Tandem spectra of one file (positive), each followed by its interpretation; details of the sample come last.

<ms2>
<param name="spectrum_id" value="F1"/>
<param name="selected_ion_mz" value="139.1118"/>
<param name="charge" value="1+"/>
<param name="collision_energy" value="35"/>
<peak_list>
<Peak productMz="139.1124" h="100" ann="C9H15O+ (precursor)"/>
<Peak productMz="101.9912" h="18"/>
<Peak productMz="82.9634" h="22"/>
<Peak productMz="75.0004" h="21"/>
<Peak productMz="72.9237" h="19"/>
<Peak productMz="69.0339" h="97" ann="C4H5O+ loss of C5H10"/>
</peak_list>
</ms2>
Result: The ion is C9H15O+. RT 11.0 min.
Possible structures for C9H14O [M+H]+ (probability): Isophorone, CC1=CC(=O)CC(C)(C)C1 0.34; none of these 0.66

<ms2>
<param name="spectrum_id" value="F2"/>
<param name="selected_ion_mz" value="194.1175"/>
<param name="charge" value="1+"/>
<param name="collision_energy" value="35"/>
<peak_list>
<Peak productMz="194.1181" h="65" ann="C11H16NO2+ (precursor)"/>
<Peak productMz="135.0447" h="100" ann="C8H7O2+ loss of C3H9N"/>
<Peak productMz="132.8735" h="15"/>
<Peak productMz="120.8791" h="15"/>
<Peak productMz="107.0495" h="57" ann="C7H7O+ loss of C4H9NO"/>
<Peak productMz="65.9986" h="12" ann="C3NO+ loss of C8H16O"/>
<Peak productMz="59.0494" h="43" ann="C3H7O+ loss of C8H9NO"/>
<Peak productMz="58.0655" h="20" ann="C3H8N+ loss of C8H8O2"/>
<Peak productMz="50.0329" h="15"/>
</peak_list>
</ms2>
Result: The ion is C11H16NO2+. RT 11.0 min.

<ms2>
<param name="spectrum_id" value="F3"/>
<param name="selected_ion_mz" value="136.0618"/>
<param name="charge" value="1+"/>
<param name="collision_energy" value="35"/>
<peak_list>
<Peak productMz="136.0623" h="100" ann="C5H6N5+ (precursor)"/>
<Peak productMz="119.0356" h="13" ann="C5H3N4+ loss of NH3"/>
<Peak productMz="94.0403" h="16" ann="C4H4N3+ loss of CH2N2"/>
<Peak productMz="73.0432" h="15"/>
</peak_list>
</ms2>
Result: The ion is C5H6N5+. RT 11.0 min.

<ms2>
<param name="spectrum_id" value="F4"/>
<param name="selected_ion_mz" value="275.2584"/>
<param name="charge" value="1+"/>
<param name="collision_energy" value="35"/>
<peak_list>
<Peak productMz="135.1019" h="2"/>
<Peak productMz="117.0916" h="6" ann="C6H13O2+ loss of C10H22O"/>
<Peak productMz="85.1017" h="47" ann="C6H13+ loss of C10H22O3"/>
<Peak productMz="83.0857" h="3"/>
<Peak productMz="71.0860" h="59" ann="C5H11+"/>
<Peak productMz="69.0701" h="5" ann="C5H9+"/>
<Peak productMz="59.0495" h="100" ann="C3H7O+"/>
<Peak productMz="57.0703" h="32" ann="C4H9+"/>
</peak_list>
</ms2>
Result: Ion C16H35O3+, likely [M+H]+ of C16H34O3; structure open. RT 11.0 min.
Possible structures for C16H34O3 [M+H]+ (probability): 1-(1-decoxypropan-2-yloxy)propan-2-ol, CCCCCCCCCCOCC(C)OCC(C)O 0.11; CC(C)CCCC(C)CCOCC(C)OCC(C)O (in silico) 0.08; none of these 0.81

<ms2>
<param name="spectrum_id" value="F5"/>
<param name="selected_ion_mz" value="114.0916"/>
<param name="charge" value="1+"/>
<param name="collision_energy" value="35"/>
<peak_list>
<Peak productMz="114.0919" h="100" ann="C6H12NO+ (precursor)"/>
<Peak productMz="97.0651" h="3" ann="C6H9O+ loss of NH3"/>
<Peak productMz="96.0813" h="8" ann="C6H10N+ loss of H2O"/>
<Peak productMz="96.0303" h="1"/>
<Peak productMz="95.0493" h="1"/>
<Peak productMz="90.8688" h="1"/>
<Peak productMz="79.0547" h="15" ann="C6H7+ loss of H2O + NH3"/>
<Peak productMz="72.0810" h="2" ann="C4H10N+ loss of C2H2O"/>
<Peak productMz="71.0858" h="1" ann="C5H11+ loss of HNCO"/>
<Peak productMz="69.0703" h="10" ann="C5H9+ loss of CH3NO"/>
<Peak productMz="68.0607" h="1"/>
<Peak productMz="68.0498" h="1" ann="C4H6N+ loss of C2H6O"/>
<Peak productMz="67.0545" h="2" ann="C5H7+ loss of CH5NO"/>
<Peak productMz="67.0295" h="1"/>
<Peak productMz="62.0082" h="1"/>
<Peak productMz="58.9104" h="1"/>
<Peak productMz="55.0546" h="6" ann="C4H7+ loss of C2H5NO"/>
<Peak productMz="55.0181" h="2" ann="C3H3O+ loss of C3H9N"/>
</peak_list>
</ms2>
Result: The ion is C6H12NO+. RT 11.0 min.

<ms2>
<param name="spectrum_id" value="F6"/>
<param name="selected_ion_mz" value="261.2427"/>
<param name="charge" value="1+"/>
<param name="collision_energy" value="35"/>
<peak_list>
<Peak productMz="229.0612" h="4"/>
<Peak productMz="112.8962" h="18"/>
<Peak productMz="106.9086" h="4"/>
<Peak productMz="103.0759" h="47" ann="C5H11O2+ loss of C10H22O"/>
<Peak productMz="85.1017" h="26" ann="C6H13+ loss of C9H20O3"/>
<Peak productMz="71.0860" h="40" ann="C5H11+ loss of C10H22O3"/>
<Peak productMz="59.0495" h="100" ann="C3H7O+"/>
<Peak productMz="57.0703" h="30" ann="C4H9+"/>
<Peak productMz="56.9288" h="3"/>
<Peak productMz="50.0167" h="3"/>
</peak_list>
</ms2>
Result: Ion C15H33O3+, likely [M+H]+ of C15H32O3; structure open. Likely class: Organooxygen compounds. RT 11.0 min.
Possible structures for C15H32O3 [M+H]+ (probability): 1-[2-(2-methoxyethoxy)ethoxy]decane, CCCCCCCCCCOCCOCCOC 0.45; none of these 0.55

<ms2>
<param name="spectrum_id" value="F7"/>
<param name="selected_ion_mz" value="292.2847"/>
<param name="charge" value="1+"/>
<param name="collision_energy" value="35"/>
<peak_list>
<Peak productMz="135.1019" h="10" ann="C6H15O3+ loss of C10H23N"/>
<Peak productMz="117.0916" h="14" ann="C6H13O2+ loss of C10H25NO"/>
<Peak productMz="99.1173" h="3"/>
<Peak productMz="85.1016" h="40" ann="C6H13+"/>
<Peak productMz="83.0859" h="3"/>
<Peak productMz="71.0860" h="47" ann="C5H11+"/>
<Peak productMz="69.0702" h="4"/>
<Peak productMz="59.0495" h="100" ann="C3H7O+"/>
<Peak productMz="57.0703" h="49" ann="C4H9+"/>
<Peak productMz="57.0338" h="2"/>
</peak_list>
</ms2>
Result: Ion C16H38NO3+, likely [M+NH4]+ of C16H34O3; structure open. RT 11.0 min.

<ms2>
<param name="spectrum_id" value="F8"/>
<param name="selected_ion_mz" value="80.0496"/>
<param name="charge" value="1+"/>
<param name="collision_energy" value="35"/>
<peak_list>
<Peak productMz="80.0499" h="100" ann="C5H6N+ (precursor)"/>
<Peak productMz="75.0589" h="2"/>
<Peak productMz="66.9841" h="2"/>
<Peak productMz="63.0597" h="2"/>
<Peak productMz="53.0388" h="8" ann="C4H5+ loss of HCN"/>
</peak_list>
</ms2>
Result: The ion is C5H6N+. RT 11.0 min.

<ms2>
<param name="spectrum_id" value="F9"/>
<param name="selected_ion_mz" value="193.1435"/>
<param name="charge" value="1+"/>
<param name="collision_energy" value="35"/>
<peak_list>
<Peak productMz="141.9273" h="4"/>
<Peak productMz="130.8898" h="4"/>
<Peak productMz="120.8772" h="4"/>
<Peak productMz="110.9433" h="3"/>
<Peak productMz="84.9606" h="4"/>
<Peak productMz="59.0495" h="100" ann="C3H7O+ loss of C6H14O3"/>
<Peak productMz="57.0337" h="6" ann="C3H5O+ loss of C6H16O3"/>
<Peak productMz="56.9290" h="4"/>
</peak_list>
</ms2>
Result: The ion is C9H21O4+. RT 11.0 min.
Possible structures for C9H20O4 [M+H]+ (probability): 2-[2-(2-hydroxypropoxy)propoxy]propan-1-ol, CC(O)COC(C)COC(C)CO 0.26; CC(CO)OCCCOCCCO (in silico) 0.04; CCOCCC(OCC)OCCO (in silico) 0.03; none of these 0.67

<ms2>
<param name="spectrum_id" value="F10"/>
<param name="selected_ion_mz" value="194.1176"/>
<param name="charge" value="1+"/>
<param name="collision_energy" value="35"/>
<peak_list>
<Peak productMz="194.1185" h="91" ann="C11H16NO2+ (precursor)"/>
<Peak productMz="135.0448" h="100" ann="C8H7O2+ loss of C3H9N"/>
<Peak productMz="111.8411" h="19"/>
<Peak productMz="110.0716" h="20"/>
<Peak productMz="107.0493" h="57" ann="C7H7O+ loss of C4H9NO"/>
<Peak productMz="59.0494" h="38" ann="C3H7O+ loss of C8H9NO"/>
<Peak productMz="58.0654" h="35" ann="C3H8N+ loss of C8H8O2"/>
</peak_list>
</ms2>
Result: The ion is C11H16NO2+. RT 11.1 min.

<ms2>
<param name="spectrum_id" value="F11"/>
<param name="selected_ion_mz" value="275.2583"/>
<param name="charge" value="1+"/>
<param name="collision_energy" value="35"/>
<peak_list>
<Peak productMz="135.1021" h="2"/>
<Peak productMz="117.0917" h="7" ann="C6H13O2+ loss of C10H22O"/>
<Peak productMz="85.1017" h="52" ann="C6H13+ loss of C10H22O3"/>
<Peak productMz="83.0858" h="2"/>
<Peak productMz="71.0860" h="64" ann="C5H11+"/>
<Peak productMz="69.0701" h="6" ann="C5H9+"/>
<Peak productMz="59.0495" h="100" ann="C3H7O+"/>
<Peak productMz="57.0702" h="33" ann="C4H9+"/>
</peak_list>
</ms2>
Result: Ion C16H35O3+, likely [M+H]+ of C16H34O3; structure open. RT 11.1 min.
Possible structures for C16H34O3 [M+H]+ (probability): 1-(1-decoxypropan-2-yloxy)propan-2-ol, CCCCCCCCCCOCC(C)OCC(C)O 0.11; CC(C)CCCC(C)CCOCC(C)OCC(C)O (in silico) 0.08; none of these 0.81

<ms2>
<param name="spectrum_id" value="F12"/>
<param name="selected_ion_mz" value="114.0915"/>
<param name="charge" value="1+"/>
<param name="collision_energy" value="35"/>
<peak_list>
<Peak productMz="114.0919" h="100" ann="C6H12NO+ (precursor)"/>
<Peak productMz="97.0653" h="2" ann="C6H9O+ loss of NH3"/>
<Peak productMz="96.0813" h="8" ann="C6H10N+ loss of H2O"/>
<Peak productMz="88.0431" h="1"/>
<Peak productMz="79.9150" h="1"/>
<Peak productMz="79.0547" h="14" ann="C6H7+ loss of H2O + NH3"/>
<Peak productMz="72.0811" h="1" ann="C4H10N+ loss of C2H2O"/>
<Peak productMz="71.0858" h="1" ann="C5H11+ loss of HNCO"/>
<Peak productMz="71.0498" h="1" ann="C4H7O+ loss of C2H5N"/>
<Peak productMz="70.0655" h="1" ann="C4H8N+ loss of C2H4O"/>
<Peak productMz="69.0703" h="13" ann="C5H9+ loss of CH3NO"/>
<Peak productMz="68.0498" h="1" ann="C4H6N+ loss of C2H6O"/>
<Peak productMz="67.0545" h="2" ann="C5H7+ loss of CH5NO"/>
<Peak productMz="55.0546" h="5" ann="C4H7+ loss of C2H5NO"/>
<Peak productMz="55.0181" h="2" ann="C3H3O+ loss of C3H9N"/>
</peak_list>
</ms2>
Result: The ion is C6H12NO+. RT 11.1 min.

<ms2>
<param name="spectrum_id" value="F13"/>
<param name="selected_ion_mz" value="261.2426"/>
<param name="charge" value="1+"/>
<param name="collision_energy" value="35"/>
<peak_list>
<Peak productMz="198.9847" h="4"/>
<Peak productMz="153.1005" h="4"/>
<Peak productMz="112.8964" h="25"/>
<Peak productMz="103.0759" h="54" ann="C5H11O2+ loss of C10H22O"/>
<Peak productMz="85.1018" h="25" ann="C6H13+ loss of C9H20O3"/>
<Peak productMz="71.0860" h="41" ann="C5H11+ loss of C10H22O3"/>
<Peak productMz="68.0474" h="3"/>
<Peak productMz="61.9246" h="4"/>
<Peak productMz="59.0495" h="100" ann="C3H7O+"/>
<Peak productMz="57.0703" h="28" ann="C4H9+"/>
</peak_list>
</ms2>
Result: Ion C15H33O3+, likely [M+H]+ of C15H32O3; structure open. Likely class: Organooxygen compounds. RT 11.1 min.
Possible structures for C15H32O3 [M+H]+ (probability): 1-[2-(2-methoxyethoxy)ethoxy]decane, CCCCCCCCCCOCCOCCOC 0.45; none of these 0.55

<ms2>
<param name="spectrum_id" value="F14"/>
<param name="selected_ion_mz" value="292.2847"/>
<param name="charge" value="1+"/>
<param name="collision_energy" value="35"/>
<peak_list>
<Peak productMz="160.9020" h="2"/>
<Peak productMz="141.1644" h="2"/>
<Peak productMz="135.1023" h="9" ann="C6H15O3+ loss of C10H23N"/>
<Peak productMz="117.0916" h="11" ann="C6H13O2+ loss of C10H25NO"/>
<Peak productMz="99.1175" h="4"/>
<Peak productMz="97.1015" h="2"/>
<Peak productMz="85.1016" h="46" ann="C6H13+"/>
<Peak productMz="71.0860" h="48" ann="C5H11+"/>
<Peak productMz="69.0704" h="4"/>
<Peak productMz="59.0495" h="100" ann="C3H7O+"/>
<Peak productMz="57.0703" h="45" ann="C4H9+"/>
</peak_list>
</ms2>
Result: Ion C16H38NO3+, likely [M+NH4]+ of C16H34O3; structure open. RT 11.1 min.

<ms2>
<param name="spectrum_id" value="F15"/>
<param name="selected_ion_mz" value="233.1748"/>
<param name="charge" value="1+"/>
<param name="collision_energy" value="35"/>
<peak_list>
<Peak productMz="96.0084" h="6"/>
<Peak productMz="92.8741" h="6"/>
<Peak productMz="59.0494" h="30" ann="C3H7O+ loss of C9H18O3"/>
<Peak productMz="57.0339" h="100" ann="C3H5O+ loss of C9H20O3"/>
<Peak productMz="56.0480" h="7"/>
</peak_list>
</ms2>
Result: The ion is C12H25O4+. RT 11.1 min.

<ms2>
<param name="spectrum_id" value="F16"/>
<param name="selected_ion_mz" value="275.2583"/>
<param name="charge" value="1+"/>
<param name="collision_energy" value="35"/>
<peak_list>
<Peak productMz="135.1017" h="2"/>
<Peak productMz="117.0915" h="7" ann="C6H13O2+ loss of C10H22O"/>
<Peak productMz="85.1017" h="59" ann="C6H13+ loss of C10H22O3"/>
<Peak productMz="83.0858" h="3"/>
<Peak productMz="71.0860" h="65" ann="C5H11+"/>
<Peak productMz="69.0701" h="5" ann="C5H9+"/>
<Peak productMz="59.0495" h="100" ann="C3H7O+"/>
<Peak productMz="57.0703" h="33" ann="C4H9+"/>
</peak_list>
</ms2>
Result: Ion C16H35O3+, likely [M+H]+ of C16H34O3; structure open. RT 11.2 min.
Possible structures for C16H34O3 [M+H]+ (probability): 1-(1-decoxypropan-2-yloxy)propan-2-ol, CCCCCCCCCCOCC(C)OCC(C)O 0.11; CC(C)CCCC(C)CCOCC(C)OCC(C)O (in silico) 0.08; none of these 0.81

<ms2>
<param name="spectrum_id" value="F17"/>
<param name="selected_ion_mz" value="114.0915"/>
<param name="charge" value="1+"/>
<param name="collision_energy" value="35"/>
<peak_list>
<Peak productMz="114.0919" h="100" ann="C6H12NO+ (precursor)"/>
<Peak productMz="97.0653" h="2" ann="C6H9O+ loss of NH3"/>
<Peak productMz="96.0812" h="8" ann="C6H10N+ loss of H2O"/>
<Peak productMz="95.0496" h="2"/>
<Peak productMz="88.0691" h="1"/>
<Peak productMz="86.0969" h="1" ann="C5H12N+ loss of CO"/>
<Peak productMz="82.0835" h="1"/>
<Peak productMz="79.0547" h="15" ann="C6H7+ loss of H2O + NH3"/>
<Peak productMz="72.0811" h="2" ann="C4H10N+ loss of C2H2O"/>
<Peak productMz="71.0496" h="1" ann="C4H7O+ loss of C2H5N"/>
<Peak productMz="70.0654" h="1" ann="C4H8N+ loss of C2H4O"/>
<Peak productMz="69.0703" h="11" ann="C5H9+ loss of CH3NO"/>
<Peak productMz="68.0498" h="1" ann="C4H6N+ loss of C2H6O"/>
<Peak productMz="67.0545" h="2" ann="C5H7+ loss of CH5NO"/>
<Peak productMz="65.9204" h="1"/>
<Peak productMz="55.0546" h="5" ann="C4H7+ loss of C2H5NO"/>
<Peak productMz="55.0181" h="2" ann="C3H3O+ loss of C3H9N"/>
</peak_list>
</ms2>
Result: The ion is C6H12NO+. RT 11.2 min.

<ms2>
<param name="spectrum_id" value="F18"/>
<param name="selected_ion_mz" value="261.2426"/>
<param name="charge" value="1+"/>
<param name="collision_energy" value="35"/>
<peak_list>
<Peak productMz="227.0006" h="4"/>
<Peak productMz="198.9475" h="3"/>
<Peak productMz="171.8519" h="3"/>
<Peak productMz="120.8536" h="3"/>
<Peak productMz="112.8963" h="21"/>
<Peak productMz="103.0759" h="49" ann="C5H11O2+ loss of C10H22O"/>
<Peak productMz="85.1017" h="24" ann="C6H13+ loss of C9H20O3"/>
<Peak productMz="71.0860" h="33" ann="C5H11+ loss of C10H22O3"/>
<Peak productMz="59.0495" h="100" ann="C3H7O+"/>
<Peak productMz="57.0702" h="25" ann="C4H9+"/>
<Peak productMz="53.0585" h="3"/>
</peak_list>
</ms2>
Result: Ion C15H33O3+, likely [M+H]+ of C15H32O3; structure open. Likely class: Organooxygen compounds. RT 11.2 min.
Possible structures for C15H32O3 [M+H]+ (probability): 1-[2-(2-methoxyethoxy)ethoxy]decane, CCCCCCCCCCOCCOCCOC 0.45; none of these 0.55

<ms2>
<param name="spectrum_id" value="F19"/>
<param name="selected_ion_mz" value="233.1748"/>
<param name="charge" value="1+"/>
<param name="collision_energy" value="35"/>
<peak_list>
<Peak productMz="187.8142" h="7"/>
<Peak productMz="96.9765" h="6"/>
<Peak productMz="59.0495" h="33" ann="C3H7O+ loss of C9H18O3"/>
<Peak productMz="57.0339" h="100" ann="C3H5O+ loss of C9H20O3"/>
</peak_list>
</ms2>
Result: The ion is C12H25O4+. RT 11.2 min.

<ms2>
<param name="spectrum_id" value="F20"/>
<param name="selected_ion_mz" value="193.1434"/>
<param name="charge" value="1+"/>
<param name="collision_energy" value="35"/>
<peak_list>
<Peak productMz="91.0458" h="4"/>
<Peak productMz="90.1044" h="3"/>
<Peak productMz="59.0495" h="100" ann="C3H7O+ loss of C6H14O3"/>
<Peak productMz="57.0337" h="7" ann="C3H5O+ loss of C6H16O3"/>
</peak_list>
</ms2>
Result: The ion is C9H21O4+. RT 11.2 min.
Possible structures for C9H20O4 [M+H]+ (probability): 2-[2-(2-hydroxypropoxy)propoxy]propan-1-ol, CC(O)COC(C)COC(C)CO 0.30; CC(CO)OCCCOCCCO (in silico) 0.03; none of these 0.67

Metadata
Sample origin: Vibrio cholerae
MS platform: Thermo Fusion Orbitrap
This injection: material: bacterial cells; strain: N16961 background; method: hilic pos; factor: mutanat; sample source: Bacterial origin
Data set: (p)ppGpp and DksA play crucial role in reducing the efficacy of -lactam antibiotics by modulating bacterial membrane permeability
